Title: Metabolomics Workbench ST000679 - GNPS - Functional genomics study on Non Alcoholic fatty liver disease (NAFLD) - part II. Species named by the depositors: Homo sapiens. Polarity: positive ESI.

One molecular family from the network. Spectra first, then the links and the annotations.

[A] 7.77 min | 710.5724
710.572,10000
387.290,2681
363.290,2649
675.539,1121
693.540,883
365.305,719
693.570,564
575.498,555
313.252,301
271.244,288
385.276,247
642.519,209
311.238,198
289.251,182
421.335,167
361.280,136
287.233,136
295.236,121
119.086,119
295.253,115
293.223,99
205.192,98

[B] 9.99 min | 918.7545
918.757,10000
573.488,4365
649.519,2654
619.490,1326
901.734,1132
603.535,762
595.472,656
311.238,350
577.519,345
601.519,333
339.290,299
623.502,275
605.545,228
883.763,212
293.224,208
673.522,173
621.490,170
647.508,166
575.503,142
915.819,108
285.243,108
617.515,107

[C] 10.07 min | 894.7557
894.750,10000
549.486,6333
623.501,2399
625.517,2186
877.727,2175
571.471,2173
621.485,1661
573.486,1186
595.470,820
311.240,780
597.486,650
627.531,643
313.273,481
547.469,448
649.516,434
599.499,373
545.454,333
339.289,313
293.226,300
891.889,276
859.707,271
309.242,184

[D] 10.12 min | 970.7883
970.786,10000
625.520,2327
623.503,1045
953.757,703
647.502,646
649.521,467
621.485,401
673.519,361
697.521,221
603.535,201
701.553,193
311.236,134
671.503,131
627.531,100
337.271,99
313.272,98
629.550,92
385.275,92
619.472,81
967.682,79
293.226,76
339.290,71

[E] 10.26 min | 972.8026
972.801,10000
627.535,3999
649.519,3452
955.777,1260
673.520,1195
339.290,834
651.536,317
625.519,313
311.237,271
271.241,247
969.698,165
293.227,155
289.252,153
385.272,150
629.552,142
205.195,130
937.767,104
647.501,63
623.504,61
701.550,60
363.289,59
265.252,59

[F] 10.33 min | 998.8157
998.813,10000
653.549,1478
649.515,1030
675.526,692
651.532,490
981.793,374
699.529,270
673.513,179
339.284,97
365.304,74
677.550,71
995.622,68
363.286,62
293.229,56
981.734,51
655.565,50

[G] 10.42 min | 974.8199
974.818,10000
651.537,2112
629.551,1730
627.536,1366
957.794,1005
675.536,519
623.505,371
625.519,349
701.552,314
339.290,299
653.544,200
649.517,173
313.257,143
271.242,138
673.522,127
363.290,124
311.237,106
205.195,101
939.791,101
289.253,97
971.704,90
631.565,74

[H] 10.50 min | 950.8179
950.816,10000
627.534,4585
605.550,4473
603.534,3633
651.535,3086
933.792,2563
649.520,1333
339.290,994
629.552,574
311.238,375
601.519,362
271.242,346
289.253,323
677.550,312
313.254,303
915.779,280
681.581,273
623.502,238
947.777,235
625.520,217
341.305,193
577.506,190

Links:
C to D: +76.033, +C6H4
D to G: +4.032, +H4
D to F: +28.027, +C2H4
B to D: +52.034, +C4H4
H to G: +24.002, +C2
E to G: +2.017, +H2
A to G: +264.248, +C18H32O

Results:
D: triacylglycerol; TG 60:11; C63H100O6; [M+NH4]+.
C: Level 3: TG 54:7 | C57H96O6 | [M+NH4]+. Sum composition; the individual chains are not resolved.
G: [M+NH4]+ of TG 60:9, C63H104O6 (rule-based lipid annotation).
F: The ion is C65H108NO6+.
B: Likely formula C59H96O6 ([M+NH4]+, ion C59H100NO6+). Class: Glycerolipids.
H: triacylglycerol; TG 58:7; C61H104O6; [M+NH4]+. Sum composition; the individual chains are not resolved.
E: Level 3: TG 60:10 | C63H102O6 | [M+NH4]+.
A: Fragments: 387.290 C25H39O3+, 363.290 C23H39O3+. The ion is C45H76NO5+. Class: Glycerolipids. Estimated probability 1.00.
